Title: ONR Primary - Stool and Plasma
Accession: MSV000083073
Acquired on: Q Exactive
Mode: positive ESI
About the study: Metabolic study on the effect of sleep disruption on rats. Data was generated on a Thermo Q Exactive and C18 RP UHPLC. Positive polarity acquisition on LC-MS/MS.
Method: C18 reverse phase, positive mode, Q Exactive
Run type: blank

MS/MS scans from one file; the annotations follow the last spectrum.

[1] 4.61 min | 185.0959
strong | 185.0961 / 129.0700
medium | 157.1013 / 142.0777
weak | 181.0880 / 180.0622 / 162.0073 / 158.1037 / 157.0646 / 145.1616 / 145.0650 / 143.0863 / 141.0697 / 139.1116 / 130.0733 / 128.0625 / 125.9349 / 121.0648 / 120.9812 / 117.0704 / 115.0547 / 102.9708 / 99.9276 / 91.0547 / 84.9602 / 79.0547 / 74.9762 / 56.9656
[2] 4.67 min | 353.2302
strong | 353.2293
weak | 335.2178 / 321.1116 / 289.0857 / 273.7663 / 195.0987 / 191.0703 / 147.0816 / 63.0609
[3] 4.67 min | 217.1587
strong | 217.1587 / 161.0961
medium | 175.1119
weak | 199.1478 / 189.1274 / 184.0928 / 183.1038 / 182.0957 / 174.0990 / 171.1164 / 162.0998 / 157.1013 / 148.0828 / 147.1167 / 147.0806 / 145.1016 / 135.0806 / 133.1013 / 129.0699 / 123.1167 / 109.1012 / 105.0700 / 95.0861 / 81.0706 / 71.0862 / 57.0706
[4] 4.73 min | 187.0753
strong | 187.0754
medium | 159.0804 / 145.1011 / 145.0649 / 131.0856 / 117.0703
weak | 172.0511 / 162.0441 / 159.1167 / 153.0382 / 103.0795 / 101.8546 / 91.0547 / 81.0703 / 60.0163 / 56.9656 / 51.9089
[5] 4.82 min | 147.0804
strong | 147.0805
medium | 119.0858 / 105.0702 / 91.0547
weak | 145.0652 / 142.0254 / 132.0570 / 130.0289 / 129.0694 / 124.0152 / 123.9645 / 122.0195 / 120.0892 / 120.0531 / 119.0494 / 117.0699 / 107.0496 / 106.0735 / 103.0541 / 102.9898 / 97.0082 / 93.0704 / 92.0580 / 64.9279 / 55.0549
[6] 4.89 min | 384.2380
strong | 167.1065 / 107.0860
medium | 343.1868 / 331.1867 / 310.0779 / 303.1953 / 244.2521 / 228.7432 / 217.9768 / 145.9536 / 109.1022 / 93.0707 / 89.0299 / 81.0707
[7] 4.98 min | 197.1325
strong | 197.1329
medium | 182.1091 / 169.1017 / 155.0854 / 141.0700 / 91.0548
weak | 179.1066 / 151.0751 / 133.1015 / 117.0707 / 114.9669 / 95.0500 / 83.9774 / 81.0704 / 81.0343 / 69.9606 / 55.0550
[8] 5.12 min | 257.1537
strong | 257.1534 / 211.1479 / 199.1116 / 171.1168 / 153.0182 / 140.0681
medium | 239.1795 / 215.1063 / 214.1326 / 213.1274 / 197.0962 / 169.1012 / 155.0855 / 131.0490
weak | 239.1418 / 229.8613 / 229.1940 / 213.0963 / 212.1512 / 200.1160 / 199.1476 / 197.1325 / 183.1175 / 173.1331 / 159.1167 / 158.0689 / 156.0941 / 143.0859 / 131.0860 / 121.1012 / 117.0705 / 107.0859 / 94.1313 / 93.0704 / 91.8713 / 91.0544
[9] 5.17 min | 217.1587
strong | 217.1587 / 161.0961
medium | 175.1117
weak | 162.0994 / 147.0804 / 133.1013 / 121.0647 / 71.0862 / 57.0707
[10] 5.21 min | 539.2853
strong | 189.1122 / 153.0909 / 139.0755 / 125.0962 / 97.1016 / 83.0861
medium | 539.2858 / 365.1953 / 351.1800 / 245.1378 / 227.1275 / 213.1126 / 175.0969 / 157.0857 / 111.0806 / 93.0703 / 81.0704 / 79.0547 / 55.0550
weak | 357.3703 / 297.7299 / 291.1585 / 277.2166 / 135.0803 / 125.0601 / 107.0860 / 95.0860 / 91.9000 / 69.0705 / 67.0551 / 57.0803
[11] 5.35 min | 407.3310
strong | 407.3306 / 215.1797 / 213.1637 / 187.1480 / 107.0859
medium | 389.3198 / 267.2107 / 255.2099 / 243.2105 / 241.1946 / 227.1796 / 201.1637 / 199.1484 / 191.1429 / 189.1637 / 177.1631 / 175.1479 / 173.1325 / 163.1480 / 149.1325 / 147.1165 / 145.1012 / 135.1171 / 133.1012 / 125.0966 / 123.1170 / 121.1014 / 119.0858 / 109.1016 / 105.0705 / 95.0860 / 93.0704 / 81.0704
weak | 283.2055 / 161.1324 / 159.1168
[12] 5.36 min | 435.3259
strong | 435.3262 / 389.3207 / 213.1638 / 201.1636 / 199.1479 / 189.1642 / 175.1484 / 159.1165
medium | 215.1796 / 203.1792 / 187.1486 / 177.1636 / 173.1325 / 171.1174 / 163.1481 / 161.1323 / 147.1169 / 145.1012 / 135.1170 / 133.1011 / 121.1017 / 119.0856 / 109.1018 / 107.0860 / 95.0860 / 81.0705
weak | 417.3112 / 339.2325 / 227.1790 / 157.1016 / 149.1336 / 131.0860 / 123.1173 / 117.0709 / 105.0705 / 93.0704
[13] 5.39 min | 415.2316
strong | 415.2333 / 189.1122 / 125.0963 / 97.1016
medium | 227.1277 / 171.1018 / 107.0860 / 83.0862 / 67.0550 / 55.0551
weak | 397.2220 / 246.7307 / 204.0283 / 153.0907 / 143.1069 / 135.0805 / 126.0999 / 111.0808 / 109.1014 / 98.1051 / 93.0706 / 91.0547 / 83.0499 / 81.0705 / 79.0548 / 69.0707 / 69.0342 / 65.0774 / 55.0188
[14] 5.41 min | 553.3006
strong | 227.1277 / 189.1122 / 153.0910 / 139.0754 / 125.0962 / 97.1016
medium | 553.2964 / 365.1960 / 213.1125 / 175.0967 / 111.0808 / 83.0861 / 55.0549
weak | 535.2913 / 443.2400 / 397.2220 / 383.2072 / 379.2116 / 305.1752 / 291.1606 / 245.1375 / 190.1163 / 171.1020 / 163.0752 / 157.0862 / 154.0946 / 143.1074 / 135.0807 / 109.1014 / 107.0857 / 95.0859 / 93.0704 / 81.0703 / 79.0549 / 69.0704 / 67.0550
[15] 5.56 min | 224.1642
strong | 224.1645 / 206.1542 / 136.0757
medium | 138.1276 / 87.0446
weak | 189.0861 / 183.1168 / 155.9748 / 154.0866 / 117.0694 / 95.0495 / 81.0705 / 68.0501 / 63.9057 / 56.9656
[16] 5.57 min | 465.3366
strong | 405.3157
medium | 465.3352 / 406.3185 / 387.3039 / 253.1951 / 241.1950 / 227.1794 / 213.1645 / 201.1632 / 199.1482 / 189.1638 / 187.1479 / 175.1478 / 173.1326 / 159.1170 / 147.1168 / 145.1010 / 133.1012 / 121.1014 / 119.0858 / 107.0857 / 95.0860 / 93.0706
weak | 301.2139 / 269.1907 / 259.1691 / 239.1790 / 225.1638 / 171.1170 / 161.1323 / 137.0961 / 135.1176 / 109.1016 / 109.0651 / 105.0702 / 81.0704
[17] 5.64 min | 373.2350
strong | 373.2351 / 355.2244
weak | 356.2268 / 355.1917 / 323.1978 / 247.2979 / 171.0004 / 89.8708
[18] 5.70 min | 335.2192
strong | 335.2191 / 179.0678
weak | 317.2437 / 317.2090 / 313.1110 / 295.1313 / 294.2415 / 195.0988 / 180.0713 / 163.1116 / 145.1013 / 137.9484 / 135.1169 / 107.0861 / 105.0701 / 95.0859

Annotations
1 (185.0959): Composition C13H13O+; not identified further. Confidence 1.00.
Annotated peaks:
- 185.0961 C13H13O+ precursor
- 157.1013 C12H13+ (loss of CO)
- 145.0650 C10H9O+ (loss of C3H4)
- 143.0863 C11H11+ (loss of C2H2O)
- 142.0777 C11H10+•
- 129.0700 C10H9+ (loss of C3H4O)
- 117.0704 C9H9+ (loss of C4H4O)
- 115.0547 C9H7+ (loss of C4H6O)
- 91.0547 C7H7+ (loss of C6H6O)
2 (353.2302): Not annotated.
3 (217.1587): Composition C15H21O+; not identified further. Confidence 1.00.
Annotated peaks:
- 217.1587 C15H21O+ precursor
- 175.1119 C12H15O+ (loss of C3H6)
- 161.0961 C11H13O+ (loss of C4H8)
- 147.0806 C10H11O+ (loss of C5H10)
4 (187.0753): Composition C12H11O2+; not identified further.
Annotated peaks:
- 187.0754 C12H11O2+ precursor
- 159.0804 C11H11O+ (loss of CO)
- 145.0649 C10H9O+ (loss of C2H2O)
- 131.0856 C10H11+ (loss of C2O2)
- 117.0703 C9H9+ (loss of C3H2O2)
- 91.0547 C7H7+ (loss of C5H4O2)
5 (147.0804): Composition C10H11O+; not identified further. Confidence 1.00.
Annotated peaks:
- 147.0805 C10H11O+ precursor
- 132.0570 C9H8O+•
- 129.0694 C10H9+ (loss of H2O)
- 119.0858 C9H11+ (loss of CO)
- 119.0494 C8H7O+ (loss of C2H4)
- 117.0699 C9H9+ (loss of CH2O)
- 107.0496 C7H7O+ (loss of C3H4)
- 105.0702 C8H9+ (loss of C2H2O)
- 93.0704 C7H9+ (loss of C3H2O)
- 91.0547 C7H7+ (loss of C3H4O)
6 (384.2380): Composition C20H34NO6+; not identified further. Confidence 0.96.
Annotated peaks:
- 303.1953 C19H27O3+ (loss of CH7NO3)
- 167.1065 C10H15O2+
- 109.1022 C8H13+
- 107.0860 C8H11+
- 93.0707 C7H9+
- 81.0707 C6H9+
7 (197.1325): Composition C15H17+; not identified further. Confidence 0.94.
Annotated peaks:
- 197.1329 C15H17+ precursor
- 182.1091 C14H14+•
- 169.1017 C13H13+ (loss of C2H4)
- 155.0854 C12H11+ (loss of C3H6)
- 141.0700 C11H9+ (loss of C4H8)
- 133.1015 C10H13+ (loss of C5H4)
- 117.0707 C9H9+ (loss of C6H8)
- 91.0548 C7H7+
- 81.0704 C6H9+
- 55.0550 C4H7+
8 (257.1537): Composition C17H21O2+; not identified further.
Annotated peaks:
- 257.1534 C17H21O2+ precursor
- 215.1063 C14H15O2+ (loss of C3H6)
- 213.1274 C15H17O+ (loss of C2H4O)
- 211.1479 C16H19+ (loss of CH2O2)
- 199.1476 C15H19+ (loss of C2H2O2)
- 199.1116 C14H15O+ (loss of C3H6O)
- 197.1325 C15H17+ (loss of C2H4O2)
- 197.0962 C14H13O+ (loss of C3H8O)
- 183.1175 C14H15+ (loss of C3H6O2)
- 173.1331 C13H17+ (loss of C4H4O2)
- 171.1168 C13H15+ (loss of C4H6O2)
- 169.1012 C13H13+ (loss of C4H8O2)
- 159.1167 C12H15+ (loss of C5H6O2)
- 155.0855 C12H11+
- 143.0859 C11H11+
- 131.0860 C10H11+
- 131.0490 C9H7O+
- 121.1012 C9H13+
- 117.0705 C9H9+
- 107.0859 C8H11+
- 93.0704 C7H9+
- 91.0544 C7H7+
9 (217.1587): Composition C15H21O+; not identified further.
Annotated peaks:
- 217.1587 C15H21O+ precursor
- 175.1117 C12H15O+ (loss of C3H6)
- 161.0961 C11H13O+ (loss of C4H8)
- 147.0804 C10H11O+ (loss of C5H10)
10 (539.2853): Composition C28H43O10+; not identified further. Confidence 0.93.
Annotated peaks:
- 539.2858 C28H43O10+ precursor
- 351.1800 C19H27O6+
- 277.2166 C18H29O2+
- 227.1275 C12H19O4+
- 213.1126 C11H17O4+
- 189.1122 C9H17O4+
- 175.0969 C8H15O4+
- 157.0857 C8H13O3+
- 153.0909 C9H13O2+
- 139.0755 C8H11O2+
- 135.0803 C9H11O+
- 125.0962 C8H13O+
- 125.0601 C7H9O2+
- 111.0806 C7H11O+
- 107.0860 C8H11+
- 97.1016 C7H13+
- 95.0860 C7H11+
- 93.0703 C7H9+
- 83.0861 C6H11+
- 81.0704 C6H9+
- 79.0547 C6H7+
- 69.0705 C5H9+
- 67.0551 C5H7+
- 55.0550 C4H7+
11 (407.3310): Composition C29H43O+; not identified further.
Annotated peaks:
- 407.3306 C29H43O+ precursor
- 283.2055 C20H27O+
- 267.2107 C20H27+
- 243.2105 C18H27+
- 241.1946 C18H25+
- 227.1796 C17H23+
- 215.1797 C16H23+
- 213.1637 C16H21+
- 201.1637 C15H21+
- 199.1484 C15H19+
- 191.1429 C13H19O+
- 189.1637 C14H21+
- 187.1480 C14H19+
- 175.1479 C13H19+
- 173.1325 C13H17+
- 163.1480 C12H19+
- 161.1324 C12H17+
- 159.1168 C12H15+
- 149.1325 C11H17+
- 147.1165 C11H15+
- 145.1012 C11H13+
- 135.1171 C10H15+
- 133.1012 C10H13+
- 125.0966 C8H13O+
- 123.1170 C9H15+
- 121.1014 C9H13+
- 119.0858 C9H11+
- 109.1016 C8H13+
- 107.0859 C8H11+
- 105.0705 C8H9+
- 95.0860 C7H11+
- 93.0704 C7H9+
- 81.0704 C6H9+
12 (435.3259): Composition C30H43O2+; not identified further. Confidence 1.00.
Annotated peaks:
- 435.3262 C30H43O2+ precursor
- 389.3207 C29H41+ (loss of CH2O2)
- 339.2325 C23H31O2+ (loss of C7H12)
- 227.1790 C17H23+
- 215.1796 C16H23+
- 213.1638 C16H21+
- 203.1792 C15H23+
- 201.1636 C15H21+
- 199.1479 C15H19+
- 189.1642 C14H21+
- 187.1486 C14H19+
- 177.1636 C13H21+
- 175.1484 C13H19+
- 173.1325 C13H17+
- 171.1174 C13H15+
- 163.1481 C12H19+
- 161.1323 C12H17+
- 159.1165 C12H15+
- 157.1016 C12H13+
- 149.1336 C11H17+
- 147.1169 C11H15+
- 145.1012 C11H13+
- 135.1170 C10H15+
- 133.1011 C10H13+
- 131.0860 C10H11+
- 123.1173 C9H15+
- 121.1017 C9H13+
- 119.0856 C9H11+
- 117.0709 C9H9+
- 109.1018 C8H13+
- 107.0860 C8H11+
- 105.0705 C8H9+
- 95.0860 C7H11+
- 93.0704 C7H9+
- 81.0705 C6H9+
13 (415.2316): Composition C21H35O8+; not identified further. Confidence 0.94.
Annotated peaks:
- 415.2333 C21H35O8+ precursor
- 397.2220 C21H33O7+ (loss of H2O)
- 227.1277 C12H19O4+
- 189.1122 C9H17O4+
- 171.1018 C9H15O3+
- 153.0907 C9H13O2+
- 143.1069 C8H15O2+
- 135.0805 C9H11O+
- 125.0963 C8H13O+
- 107.0860 C8H11+
- 97.1016 C7H13+
- 93.0706 C7H9+
- 83.0862 C6H11+
- 81.0705 C6H9+
- 79.0548 C6H7+
- 69.0342 C4H5O+
- 67.0550 C5H7+
- 55.0551 C4H7+
14 (553.3006): Tentative composition C29H45O10+. Another ion of the same compound would help confirm this. Confidence 0.76.
Annotated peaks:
- 553.2964 C29H45O10+ precursor
- 535.2913 C29H43O9+ (loss of H2O)
- 397.2220 C21H33O7+
- 383.2072 C20H31O7+
- 379.2116 C21H31O6+
- 365.1960 C20H29O6+
- 305.1752 C18H25O4+
- 291.1606 C17H23O4+
- 227.1277 C12H19O4+
- 213.1125 C11H17O4+
- 189.1122 C9H17O4+
- 175.0967 C8H15O4+
- 171.1020 C9H15O3+
- 163.0752 C10H11O2+
- 157.0862 C8H13O3+
- 153.0910 C9H13O2+
- 143.1074 C8H15O2+
- 139.0754 C8H11O2+
- 135.0807 C9H11O+
- 125.0962 C8H13O+
- 111.0808 C7H11O+
- 109.1014 C8H13+
- 107.0857 C8H11+
- 97.1016 C7H13+
- 95.0859 C7H11+
- 93.0704 C7H9+
- 83.0861 C6H11+
- 81.0703 C6H9+
- 79.0549 C6H7+
- 69.0704 C5H9+
- 67.0550 C5H7+
- 55.0549 C4H7+
15 (224.1642): Likely formula C13H21NO2 ([M+H]+, ion C13H22NO2+).
Annotated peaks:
- 224.1645 C13H22NO2+ precursor
- 206.1542 C13H20NO+ (loss of H2O)
- 154.0866 C8H12NO2+ (loss of C5H10)
- 138.1276 C9H16N+ (loss of C4H6O2)
- 136.0757 C8H10NO+ (loss of C5H12O)
- 117.0694 C9H9+
- 95.0495 C6H7O+
- 87.0446 C4H7O2+
- 81.0705 C6H9+
- 68.0501 C4H6N+
16 (465.3366): Composition C31H45O3+; not identified further.
Annotated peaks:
- 465.3352 C31H45O3+ precursor
- 405.3157 C29H41O+ (loss of C2H4O2)
- 269.1907 C19H25O+
- 259.1691 C17H23O2+
- 253.1951 C19H25+
- 241.1950 C18H25+
- 239.1790 C18H23+
- 227.1794 C17H23+
- 225.1638 C17H21+
- 213.1645 C16H21+
- 201.1632 C15H21+
- 199.1482 C15H19+
- 189.1638 C14H21+
- 187.1479 C14H19+
- 175.1478 C13H19+
- 173.1326 C13H17+
- 171.1170 C13H15+
- 161.1323 C12H17+
- 159.1170 C12H15+
- 147.1168 C11H15+
- 145.1010 C11H13+
- 137.0961 C9H13O+
- 135.1176 C10H15+
- 133.1012 C10H13+
- 121.1014 C9H13+
- 119.0858 C9H11+
- 109.1016 C8H13+
- 109.0651 C7H9O+
- 107.0857 C8H11+
- 105.0702 C8H9+
- 95.0860 C7H11+
- 93.0706 C7H9+
- 81.0704 C6H9+
17 (373.2350): Likely formula C21H34O4 ([M+Na]+, ion C21H34NaO4+).
Annotated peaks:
- 373.2351 C21H34NaO4+ precursor
- 355.2244 C21H32NaO3+ (loss of H2O)
18 (335.2192): Likely formula C18H32O4 ([M+Na]+, ion C18H32NaO4+). Confidence 0.98.
Annotated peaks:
- 335.2191 C18H32NaO4+ precursor
- 179.0678 C8H12NaO3+
